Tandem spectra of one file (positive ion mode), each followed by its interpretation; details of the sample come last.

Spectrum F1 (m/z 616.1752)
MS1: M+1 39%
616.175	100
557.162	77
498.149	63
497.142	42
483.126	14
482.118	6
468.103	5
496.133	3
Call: No annotation. It comes off at 96 s. CE 50.

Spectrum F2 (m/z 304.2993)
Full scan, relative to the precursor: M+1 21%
91.054	100 C7H7+
304.299	57 C21H38N+ (precursor)
58.065	33 C3H8N+
212.237	23 C14H30N+ (loss of C7H8)
Call: Benzododecinium, CCCCCCCCCCCC[N+](C)(C)Cc1ccccc1 or a close isomer (C21H38N, [M]+). Confidence 0.97. It comes off at 96 s. CE 50.
Candidates for C21H38N [M]+, with the chance of each: Benzododecinium, CCCCCCCCCCCC[N+](C)(C)Cc1ccccc1, p=97%; other, p=3%

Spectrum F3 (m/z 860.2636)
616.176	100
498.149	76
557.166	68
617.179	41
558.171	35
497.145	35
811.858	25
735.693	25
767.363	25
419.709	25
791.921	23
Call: Unassigned. It comes off at 96 s. CE 50.

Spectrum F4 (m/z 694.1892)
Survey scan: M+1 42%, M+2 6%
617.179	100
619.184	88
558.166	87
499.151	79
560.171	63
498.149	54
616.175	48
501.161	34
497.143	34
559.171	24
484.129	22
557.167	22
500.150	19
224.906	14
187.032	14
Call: Unassigned. It comes off at 97 s. CE 50.

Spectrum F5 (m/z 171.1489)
46.065	100 C2H8N+
72.044	99 C3H6NO+ (loss of C6H13N)
171.149	83 C9H19N2O+ (precursor)
89.071	72 C3H9N2O+ (loss of C6H10)
55.054	34 C4H7+
57.070	29 C4H9+
83.085	24 C6H11+ (loss of C3H8N2O)
138.076	23
Call: 3-Cyclohexyl-1,1-dimethylurea, CN(C)C(=O)NC1CCCCC1; C9H18N2O, [M+H]+. No standard was run. Confidence 0.91. It comes off at 97 s. CE 50.
Candidates for C9H18N2O [M+H]+, with the chance of each: 3-Cyclohexyl-1,1-dimethylurea, CN(C)C(=O)NC1CCCCC1, p=91%; other, p=9%

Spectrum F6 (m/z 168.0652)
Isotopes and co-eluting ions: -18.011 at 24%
150.055	100 C8H8NO2+ (loss of H2O)
168.065	21 C8H10NO3+ (precursor)
122.060	16 C7H8NO+ (loss of CH2O2)
94.065	15 C6H8N+ (loss of C2H2O3)
106.066	5 C7H8N+ (loss of CH2O3)
Call: Ion C8H10NO3+, likely [M+H]+ of C8H9NO3; structure open. Class: Pyridines and derivatives. Confidence 1.00. It comes off at 97 s. CE 50.
Candidates for C8H9NO3 [M+H]+, with the chance of each: Pyridoxal, Cc1ncc(CO)c(C=O)c1O, p=15%; other, p=85%

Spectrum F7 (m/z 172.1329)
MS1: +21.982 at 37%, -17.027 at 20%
67.054	100 C5H7+
109.101	93 C8H13+ (loss of CH5NO2)
155.107	40 C9H15O2+ (loss of NH3)
134.138	35
158.869	32
159.830	29
Call: Ion formula C9H18NO2+; adduct and structure open. Confidence 0.99. It comes off at 97 s. CE 50.

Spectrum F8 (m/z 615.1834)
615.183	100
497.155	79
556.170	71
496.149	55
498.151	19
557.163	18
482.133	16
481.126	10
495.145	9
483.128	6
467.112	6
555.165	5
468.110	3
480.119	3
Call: Not annotated. It comes off at 97 s. CE 50.

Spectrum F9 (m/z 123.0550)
123.055	100 C6H7N2O+ (precursor)
80.049	22 C5H6N+ (loss of HNCO)
76.094	5
96.044	4 C5H6NO+ (loss of HCN)
78.034	2 C5H4N+ (loss of CH3NO)
Call: Ion C6H7N2O+, likely [M+H]+ of C6H6N2O; structure open. Confidence 0.94. It comes off at 98 s. CE 50.
Candidates for C6H6N2O [M+H]+, with the chance of each: Nicotinamide, NC(=O)c1cccnc1, p=48%; Isonicotinamide, NC(=O)c1ccncc1, p=15%; other, p=37%

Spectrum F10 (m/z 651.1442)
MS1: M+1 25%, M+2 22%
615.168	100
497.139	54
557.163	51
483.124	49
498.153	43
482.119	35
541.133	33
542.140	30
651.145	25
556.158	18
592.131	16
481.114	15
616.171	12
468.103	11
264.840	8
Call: No confident match or formula. It comes off at 98 s. CE 50.

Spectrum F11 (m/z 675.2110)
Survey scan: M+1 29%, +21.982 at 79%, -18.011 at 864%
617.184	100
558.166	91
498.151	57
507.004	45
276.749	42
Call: Not annotated. It comes off at 98 s. CE 50.

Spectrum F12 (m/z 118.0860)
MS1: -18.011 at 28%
118.086	100 C5H12NO2+ (precursor)
72.081	89 C4H10N+ (loss of CH2O2)
59.073	13
75.968	10
74.904	10
Call: Ion formula C5H12NO2+; adduct and structure open. Confidence 1.00. It comes off at 99 s. CE 50.

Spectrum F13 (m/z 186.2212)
57.070	100 C4H9+
186.222	86 C12H28N+ (precursor)
71.086	75 C5H11+
121.043	50
Call: Ion formula C12H28N+; adduct and structure open. Confidence 1.00. It comes off at 99 s. CE 50.

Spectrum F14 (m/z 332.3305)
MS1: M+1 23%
91.054	100 C7H7+
332.331	74 C23H42N+ (precursor)
58.065	42 C3H8N+
240.268	24 C16H34N+ (loss of C7H8)
Call: Benzyl-dimethyl-tetradecylammonium, CCCCCCCCCCCCCC[N+](C)(C)Cc1ccccc1 or a close isomer (C23H42N, [M]+). Confidence 0.97. It comes off at 99 s. CE 50.
Candidates for C23H42N [M]+, with the chance of each: Benzyl-dimethyl-tetradecylammonium, CCCCCCCCCCCCCC[N+](C)(C)Cc1ccccc1, p=97%; other, p=3%

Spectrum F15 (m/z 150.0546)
150.055	100 C8H8NO2+ (precursor)
94.065	60 C6H8N+ (loss of C2O2)
122.060	33 C7H8NO+ (loss of CO)
67.054	32 C5H7+ (loss of C3HNO2)
106.065	13 C7H8N+ (loss of CO2)
53.038	8 C4H5+ (loss of C4H3NO2)
106.973	4
Call: Ion formula C8H8NO2+; adduct and structure open. Class: Pyridines and derivatives. Confidence 1.00. It comes off at 99 s. CE 50.

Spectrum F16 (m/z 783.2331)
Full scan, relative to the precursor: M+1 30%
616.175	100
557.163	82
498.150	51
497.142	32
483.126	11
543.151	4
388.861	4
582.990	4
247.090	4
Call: No annotation. It comes off at 100 s. CE 50.

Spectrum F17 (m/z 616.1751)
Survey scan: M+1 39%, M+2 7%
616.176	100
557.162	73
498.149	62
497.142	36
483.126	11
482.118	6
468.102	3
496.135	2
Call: Not annotated. It comes off at 100 s. CE 50.

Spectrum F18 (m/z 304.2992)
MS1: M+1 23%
91.054	100 C7H7+
304.299	70 C21H38N+ (precursor)
58.065	40 C3H8N+
212.237	25 C14H30N+ (loss of C7H8)
Call: Benzododecinium, CCCCCCCCCCCC[N+](C)(C)Cc1ccccc1 or a close isomer (C21H38N, [M]+). Confidence 0.97. It comes off at 100 s. CE 50.
Candidates for C21H38N [M]+, with the chance of each: Benzododecinium, CCCCCCCCCCCC[N+](C)(C)Cc1ccccc1, p=97%; other, p=3%

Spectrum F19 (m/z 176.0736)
87.026	100 C4H7S+ (loss of C3H7NO2)
72.081	85 C4H10N+
55.054	54 C4H7+
58.995	42 C2H3S+
150.166	31
Call: Ion C7H14NO2S+, likely [M+H]+ of C7H13NO2S; structure open. Class: Carboxylic acids and derivatives. Confidence 0.95. It comes off at 100 s. CE 50.
Candidates for C7H13NO2S [M+H]+, with the chance of each: 2-propyl-1,3-thiazolidine-4-carboxylic acid, CCCC1NC(C(=O)O)CS1, p=14%; 2-propan-2-yl-1,3-thiazolidine-4-carboxylic acid, CC(C)C1NC(C(=O)O)CS1, p=8%; other, p=78%

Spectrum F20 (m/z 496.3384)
184.074	100 C5H15NO4P+
104.107	76 C5H14NO+
60.081	52 C3H10N+
86.097	46 C5H12N+
300.302	35
143.972	33
52.955	33
408.309	30
Call: lysophosphatidylcholine; LPC 16:0; C24H50NO7P; [M+H]+. It comes off at 101 s. CE 50.

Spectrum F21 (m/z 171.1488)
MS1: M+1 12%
72.044	100 C3H6NO+ (loss of C6H13N)
46.065	85 C2H8N+
171.150	57 C9H19N2O+ (precursor)
55.054	47 C4H7+
89.071	46 C3H9N2O+ (loss of C6H10)
83.085	21 C6H11+ (loss of C3H8N2O)
57.070	20 C4H9+
139.821	18
Call: 3-Cyclohexyl-1,1-dimethylurea, CN(C)C(=O)NC1CCCCC1; C9H18N2O, [M+H]+. No standard was run. Confidence 0.92. It comes off at 101 s. CE 50.
Candidates for C9H18N2O [M+H]+, with the chance of each: 3-Cyclohexyl-1,1-dimethylurea, CN(C)C(=O)NC1CCCCC1, p=92%; other, p=8%

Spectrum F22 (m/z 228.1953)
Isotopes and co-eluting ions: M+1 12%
95.086	100 C7H11+
67.054	97 C5H7+
109.101	76 C8H13+
55.054	59 C4H7+
81.070	50 C6H9+
60.081	46 C3H10N+
Call: Ion formula C13H26NO2+; adduct and structure open. Confidence 1.00. It comes off at 101 s. CE 50.

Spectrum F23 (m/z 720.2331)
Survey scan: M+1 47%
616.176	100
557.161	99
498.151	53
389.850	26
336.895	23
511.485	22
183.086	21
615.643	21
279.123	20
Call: No confident match or formula. It comes off at 101 s. CE 50.

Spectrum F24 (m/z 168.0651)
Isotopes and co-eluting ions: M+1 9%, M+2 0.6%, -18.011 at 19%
150.055	100 C8H8NO2+ (loss of H2O)
168.065	22 C8H10NO3+ (precursor)
94.065	16 C6H8N+ (loss of C2H2O3)
122.060	14 C7H8NO+ (loss of CH2O2)
67.054	7 C5H7+
106.065	4
Call: Ion C8H10NO3+, likely [M+H]+ of C8H9NO3; structure open. Confidence 1.00. It comes off at 102 s. CE 50.
Candidates for C8H9NO3 [M+H]+, with the chance of each: Pyridoxal, Cc1ncc(CO)c(C=O)c1O, p=15%; other, p=85%

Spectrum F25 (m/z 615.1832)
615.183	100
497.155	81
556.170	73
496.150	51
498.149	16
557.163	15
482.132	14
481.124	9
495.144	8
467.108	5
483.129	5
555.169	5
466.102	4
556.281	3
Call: No confident match or formula. It comes off at 102 s. CE 50.

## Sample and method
Organism: Plasmodium falciparum in human red blood cells
MS platform: Thermo Orbitrap Exploris 240
Time: 8 h
Material: red blood cells
Dose: 41 µM
Health: infected
Strain: PfD7-GFP
Sample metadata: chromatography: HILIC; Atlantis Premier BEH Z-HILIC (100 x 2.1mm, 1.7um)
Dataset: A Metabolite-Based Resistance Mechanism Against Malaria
